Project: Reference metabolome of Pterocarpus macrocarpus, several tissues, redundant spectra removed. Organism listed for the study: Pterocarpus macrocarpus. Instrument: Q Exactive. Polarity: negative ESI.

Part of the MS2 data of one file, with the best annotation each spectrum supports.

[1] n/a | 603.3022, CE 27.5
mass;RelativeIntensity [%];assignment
59.0138;57;C2H3O2-
61.9883;5;
71.0138;15;C3H3O2-
73.0294;5;C3H5O2-
83.0139;6;C4H3O2-
85.0296;6;C4H5O2-
87.0089;9;C3H3O3-
89.0246;10;C3H5O3-
97.0661;5;C6H9O-
101.0245;17;C4H5O3-
113.0248;10;C5H5O3-
123.0453;4;C7H7O2-
125.0974;10;C8H13O-
135.0452;6;C8H7O2-
137.0967;4;C9H13O-
149.0090;9;C4H5O6-
150.0325;9;
161.0457;5;C6H9O5-
163.1125;4;C11H15O-
165.0553;5;C9H9O3-
171.1026;5;C9H15O3-
185.1179;6;C10H17O3-
191.1444;12;C13H19O-
203.1073;9;
209.1184;13;C12H17O3-
225.1129;5;C12H17O4-
245.1909;17;C17H25O-
253.0929;46;C9H17O8-
263.2014;4;
289.1809;100;C18H25O3-
290.1841;5;
307.1914;79;C18H27O4-
308.1935;5;
355.1546;21;
399.1438;4;
427.2494;5;C26H35O5-
Interpretation: Composition C29H47O13-; not identified further.

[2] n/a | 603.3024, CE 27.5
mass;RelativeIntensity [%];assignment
59.0138;96;C2H3O2-
61.9883;29;
71.0138;25;C3H3O2-
73.0294;9;C3H5O2-
85.0294;8;C4H5O2-
87.0087;10;C3H3O3-
89.0245;14;C3H5O3-
95.0504;6;C6H7O-
101.0244;18;C4H5O3-
112.9880;11;C4HO4-
113.0243;7;C5H5O3-
121.0295;20;C7H5O2-
125.0975;8;C8H13O-
135.0452;6;C8H7O2-
136.0168;6;
137.0243;8;C7H5O3-
149.0090;14;C4H5O6-
150.0321;7;
151.1123;6;C10H15O-
163.1126;7;C11H15O-
169.1234;10;C10H17O2-
171.1024;12;C9H15O3-
183.1391;10;C11H19O2-
185.1182;9;C10H17O3-
191.1444;9;C13H19O-
207.1023;8;C12H15O3-
209.1186;11;C12H17O3-
227.1286;6;C12H19O4-
245.1902;17;
253.0933;39;C9H17O8-
289.1810;100;C18H25O3-
290.1854;6;
302.0791;11;
307.1916;69;C18H27O4-
393.1772;10;C17H29O10-
603.3021;27;precursor
Interpretation: Composition C29H47O13-; not identified further.

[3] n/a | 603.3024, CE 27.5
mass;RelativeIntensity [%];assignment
59.0138;79;C2H3O2-
61.9883;37;
71.0138;26;C3H3O2-
72.9933;7;C2HO3-
75.0088;9;C2H3O3-
87.0089;14;C3H3O3-
89.0246;15;C3H5O3-
97.0657;15;C6H9O-
101.0242;18;C4H5O3-
103.0037;7;C3H3O4-
113.0251;7;C5H5O3-
134.0374;14;C8H6O2-•
135.0454;24;C8H7O2-
149.0088;9;C4H5O6-
151.1129;15;C10H15O-
153.1281;6;C10H17O-
165.1286;18;C11H17O-
167.1082;7;C10H15O2-
178.0275;9;
179.0354;12;C9H7O4-
181.1235;18;C11H17O2-
191.1083;11;C12H15O2-
209.1184;64;C12H17O3-
211.1343;8;C12H19O3-
227.1289;19;C12H19O4-
245.1910;14;C17H25O-
253.0933;63;C9H17O8-
263.2010;20;
289.1801;33;
307.1915;100;C18H27O4-
308.1947;9;
309.2071;13;C18H29O4-
427.2482;19;
441.2126;11;
445.2084;19;C21H33O10-
543.2802;12;
Interpretation: Composition C29H47O13-; not identified further.

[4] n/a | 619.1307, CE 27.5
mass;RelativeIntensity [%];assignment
59.0138;18;C2H3O2-
71.0138;10;C3H3O2-
73.0294;3;
85.0295;3;
87.0088;9;C3H3O3-
89.0244;6;C3H5O3-
101.0246;7;C4H5O3-
113.0245;5;C5H5O3-
116.9286;6;
117.0348;4;C8H5O-
119.0501;6;C8H7O-
134.0375;3;
135.0452;100;C8H7O2-
136.0485;3;
145.0296;25;C9H5O2-
149.0092;15;C4H5O6-
161.0247;4;C9H5O3-
163.0401;8;C9H7O3-
177.0562;3;
179.0349;65;C9H7O4-
307.0821;24;
341.0875;7;
443.1344;31;
444.1391;3;
487.1234;22;
503.2502;4;
Interpretation: C28H27O16-; most likely C28H28O16 as [M-H]-. No structure assigned. Class: Organooxygen compounds.

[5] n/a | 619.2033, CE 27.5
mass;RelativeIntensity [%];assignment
59.0138;100;C2H3O2-
61.9882;8;
71.0138;10;C3H3O2-
85.0296;8;C4H5O2-
87.0090;8;C3H3O3-
89.0245;5;C3H5O3-
101.0248;5;C4H5O3-
112.9881;13;C4HO4-
113.0248;6;C5H5O3-
121.0294;5;C7H5O2-
133.0298;21;C8H5O2-
134.0374;13;C8H6O2-•
135.0455;28;C8H7O2-
137.0243;9;C7H5O3-
149.0092;9;C4H5O6-
150.0324;40;C8H6O3-•
151.0396;4;C8H7O3-
164.0481;7;
165.0557;23;C9H9O3-
171.1031;6;C9H15O3-
177.0192;8;C9H5O4-
178.0269;9;
179.0344;16;
183.1389;7;C11H19O2-
193.0879;5;C11H13O3-
205.0867;16;C12H13O3-
219.1026;46;C13H15O3-
291.1969;11;C18H27O3-
307.1913;8;
309.2073;27;C18H29O4-
371.1023;5;
371.1498;82;
372.1540;8;
443.2453;18;
487.2318;9;
575.2177;14;
Interpretation: C30H35O14-; most likely C30H36O14 as [M-H]-. No structure assigned.

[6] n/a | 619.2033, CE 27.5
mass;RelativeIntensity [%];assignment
59.0138;100;C2H3O2-
61.9883;28;
71.0138;32;C3H3O2-
72.9929;13;C2HO3-
73.0292;13;C3H5O2-
85.0294;15;C4H5O2-
87.0087;31;C3H3O3-
88.9880;10;C2HO4-
89.0244;15;C3H5O3-
93.0347;15;C6H5O-
101.0245;23;C4H5O3-
103.0038;10;C3H3O4-
109.0294;18;C6H5O2-
112.9880;51;C4HO4-
113.0245;15;C5H5O3-
119.0503;29;C8H7O-
128.0715;11;
133.0293;10;C8H5O2-
134.0376;19;C8H6O2-•
135.0453;44;C8H7O2-
137.0245;33;C7H5O3-
145.0294;12;C9H5O2-
147.0448;15;C9H7O2-
149.0090;39;C4H5O6-
150.0320;14;C8H6O3-•
161.0244;13;C9H5O3-
163.0402;21;C9H7O3-
179.0352;21;C9H7O4-
193.0499;11;
193.0871;10;C11H13O3-
219.1023;23;C13H15O3-
277.0350;11;
371.1500;67;C21H23O6-
371.2425;11;
443.2307;13;
575.3073;11;
Interpretation: Composition C30H35O14-; not identified further.

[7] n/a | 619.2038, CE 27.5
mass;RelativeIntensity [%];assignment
59.0138;100;C2H3O2-
61.9883;24;
71.0137;41;C3H3O2-
72.9931;17;C2HO3-
73.0295;12;C3H5O2-
85.0296;15;C4H5O2-
87.0088;36;C3H3O3-
89.0244;19;C3H5O3-
96.9602;12;
101.0245;21;C4H5O3-
109.0296;26;C6H5O2-
112.9881;55;C4HO4-
113.0243;14;C5H5O3-
119.0500;29;C8H7O-
123.0449;13;C7H7O2-
134.0371;16;C8H6O2-•
135.0454;36;C8H7O2-
137.0244;22;C7H5O3-
145.0295;16;C9H5O2-
147.0448;18;C9H7O2-
149.0095;31;C4H5O6-
150.0326;11;C8H6O3-•
161.0242;13;C9H5O3-
161.0603;11;C10H9O2-
163.0398;16;C9H7O3-
165.0558;11;C9H9O3-
175.0395;11;
179.0349;28;C9H7O4-
203.0346;12;C11H7O4-
219.1023;16;C13H15O3-
253.0871;26;C16H13O3-
297.0772;11;C17H13O5-
371.1504;52;C21H23O6-
487.1585;12;
575.2201;12;
575.3129;18;
Interpretation: Composition C30H35O14-; not identified further.

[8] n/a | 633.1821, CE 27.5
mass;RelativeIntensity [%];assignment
59.0138;3;
195.0450;3;
239.0349;21;
254.0584;16;C15H10O4-•
267.0298;7;
282.0533;65;C16H10O5-•
283.0578;6;
297.0767;100;C17H13O5-
298.0801;9;
633.1813;3;precursor
Interpretation: C30H33O15-; most likely C30H34O15 as [M-H]-. No structure assigned.

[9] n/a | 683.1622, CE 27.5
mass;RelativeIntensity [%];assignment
59.0138;30;C2H3O2-
61.9883;6;
71.0138;5;C3H3O2-
87.0088;20;C3H3O3-
103.0037;11;C3H3O4-
109.0295;10;C6H5O2-
112.9881;29;C4HO4-
121.0295;5;C7H5O2-
127.0039;9;C5H3O4-
130.9986;9;C4H3O5-
133.0295;11;C8H5O2-
134.0375;20;C8H6O2-•
135.0452;100;C8H7O2-
137.0244;15;C7H5O3-
139.0037;8;
149.0091;20;C4H5O6-
149.0243;6;C8H5O3-
149.0607;8;C9H9O2-
150.0322;14;C8H6O3-•
161.0244;27;C9H5O3-
163.0400;14;C9H7O3-
165.0555;17;C9H9O3-
178.0273;8;
179.0350;57;C9H7O4-
191.0353;9;C10H7O4-
193.0505;25;C10H9O4-
195.0659;6;C10H11O4-
219.0298;45;C11H7O5-
231.0297;8;C12H7O5-
275.0199;5;C13H7O7-
293.0302;62;C13H9O8-
341.1039;7;C19H17O6-
389.1239;44;
389.2544;17;
521.1298;10;
521.2590;7;
Interpretation: Composition C33H31O16-; not identified further.

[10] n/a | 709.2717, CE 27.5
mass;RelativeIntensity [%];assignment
59.0138;8;C2H3O2-
71.0138;3;
112.9882;5;C4HO4-
121.0296;100;C7H5O2-
122.0329;4;
Interpretation: Composition C34H45O16-; not identified further.

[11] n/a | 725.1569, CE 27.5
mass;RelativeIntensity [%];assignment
57.0345;34;C3H5O-
59.0138;12;C2H3O2-
71.0138;5;C3H3O2-
83.0139;12;C4H3O2-
87.0088;16;C3H3O3-
97.0295;8;C5H5O2-
99.0452;27;C5H7O2-
101.0245;10;C4H5O3-
109.0296;11;C6H5O2-
112.9881;31;C4HO4-
125.0245;59;C6H5O3-
127.0038;14;C5H3O4-
133.0294;11;C8H5O2-
134.0371;4;
135.0452;100;C8H7O2-
136.0490;5;
137.0244;11;C7H5O3-
139.0037;9;
143.0347;5;C6H7O4-
161.0245;34;C9H5O3-
163.0401;20;C9H7O3-
173.0242;3;
177.0555;3;
179.0349;51;C9H7O4-
191.0349;11;C10H7O4-
219.0298;53;C11H7O5-
220.0335;4;
231.0294;8;
275.0202;6;C13H7O7-
293.0302;93;C13H9O8-
294.0341;7;
329.0882;6;C14H17O9-
431.1193;62;
432.1238;7;
563.1259;12;C22H27O17-
Interpretation: Composition C31H33O20-; not identified further.

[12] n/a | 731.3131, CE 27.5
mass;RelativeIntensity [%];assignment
119.0503;97;C8H7O-
120.0535;5;
137.0246;3;
163.0401;100;C9H7O3-
164.0434;6;
325.0930;16;C15H17O8-
Interpretation: Ion formula probably C34H51O17-.

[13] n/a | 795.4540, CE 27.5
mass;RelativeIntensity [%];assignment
57.0344;2;C3H5O-
58.0059;2;
59.0139;33;C2H3O2-
68.9981;2;C3HO2-
71.0139;30;C3H3O2-
72.9931;3;C2HO3-
73.0296;2;C3H5O2-
75.0088;14;C2H3O3-
83.0138;3;C4H3O2-
85.0296;10;C4H5O2-
87.0089;3;C3H3O3-
89.0245;15;C3H5O3-
95.0140;5;C5H3O2-
99.0089;12;C4H3O3-
101.0246;15;C4H5O3-
113.0247;10;C5H5O3-
119.0351;2;C4H7O4-
157.0145;1;
161.0458;1;
455.3525;3;
525.3956;2;C34H53O4-
795.4539;100;precursor
Interpretation: C42H67O14-; most likely C42H68O14 as [M-H]-. No structure assigned. Class: Prenol lipids.

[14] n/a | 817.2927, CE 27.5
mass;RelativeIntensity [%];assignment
59.0138;5;C2H3O2-
93.0346;4;C6H5O-
109.0294;3;
121.0297;8;C7H5O2-
122.0375;12;C7H6O2-•
135.0453;8;C8H7O2-
136.0168;20;C7H4O3-•
137.0246;17;C7H5O3-
149.0244;15;C8H5O3-
150.0323;67;C8H6O3-•
151.0039;7;
151.0402;22;C8H7O3-
163.0398;3;
165.0193;67;C8H5O4-
165.0557;63;C9H9O3-
166.0271;20;C8H6O4-•
166.0583;4;
167.0348;4;
179.0350;17;C9H7O4-
180.0429;41;C9H8O4-•
181.0506;25;C9H9O4-
195.0662;100;C10H11O4-
196.0696;6;
210.0535;6;
225.0768;46;C11H13O5-
357.1350;4;C20H21O6-
372.1205;3;
387.1453;42;C21H23O7-
388.1486;5;
417.1554;20;C22H25O8-
565.2076;42;
566.2115;9;
613.2293;21;C32H37O12-
614.2359;4;
Interpretation: C40H49O18-; most likely C40H50O18 as [M-H]-. No structure assigned. Class: Lignan glycosides.

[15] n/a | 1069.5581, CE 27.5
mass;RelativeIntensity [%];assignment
75.0088;4;C2H3O3-
81.0346;1;C5H5O-
83.0139;2;C4H3O2-
85.0295;9;C4H5O2-
86.0010;1;
87.0088;5;C3H3O3-
87.0451;1;C4H7O2-
89.0245;4;C3H5O3-
95.0138;3;C5H3O2-
97.0294;1;C5H5O2-
99.0088;10;C4H3O3-
99.0450;1;C5H7O2-
101.0245;6;C4H5O3-
103.0402;1;C4H7O3-
113.0246;7;C5H5O3-
115.0402;1;C5H7O3-
119.0352;1;C4H7O4-
125.0245;1;C6H5O3-
131.0350;2;C5H7O4-
133.0294;1;C8H5O2-
135.0450;1;C8H7O2-
139.0040;1;
143.0350;3;C6H7O4-
157.0141;1;C6H5O5-
161.0456;1;C6H9O5-
163.0620;1;C6H11O5-
205.0719;2;C8H13O6-
439.3578;1;
465.3730;2;
535.4189;1;
743.4381;1;C42H63O11-
951.5369;2;C50H79O17-
1007.5461;1;
1051.5461;3;
1067.5460;1;
1069.5574;100;precursor
Interpretation: C54H85O21-; most likely C54H86O21 as [M-H]-. No structure assigned.

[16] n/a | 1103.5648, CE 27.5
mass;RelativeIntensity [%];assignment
83.0139;2;C4H3O2-
85.0295;15;C4H5O2-
87.0087;2;C3H3O3-
89.0244;2;C3H5O3-
95.0139;7;C5H3O2-
97.0295;1;
99.0089;6;C4H3O3-
101.0245;4;C4H5O3-
109.0296;1;
111.0088;1;
112.9881;1;
113.0246;20;C5H5O3-
119.0351;1;C4H7O4-
125.0245;1;C6H5O3-
135.0455;2;C8H7O2-
139.0036;1;
143.0350;1;C6H7O4-
149.0093;1;C4H5O6-
150.0326;2;
161.0454;2;C6H9O5-
163.0401;1;
165.0554;1;C9H9O3-
179.0356;1;C9H7O4-
287.0919;1;
317.1029;1;
318.1066;1;
455.3542;1;C30H47O3-
491.3547;1;
509.3649;1;
521.1682;1;
525.3959;3;
561.2546;1;
569.3832;2;
743.4399;1;C42H63O11-
1085.5570;1;C54H85O22- loss of H2O
1103.5648;100;precursor
Interpretation: C54H87O23-; most likely C54H88O23 as [M-H]-. No structure assigned.
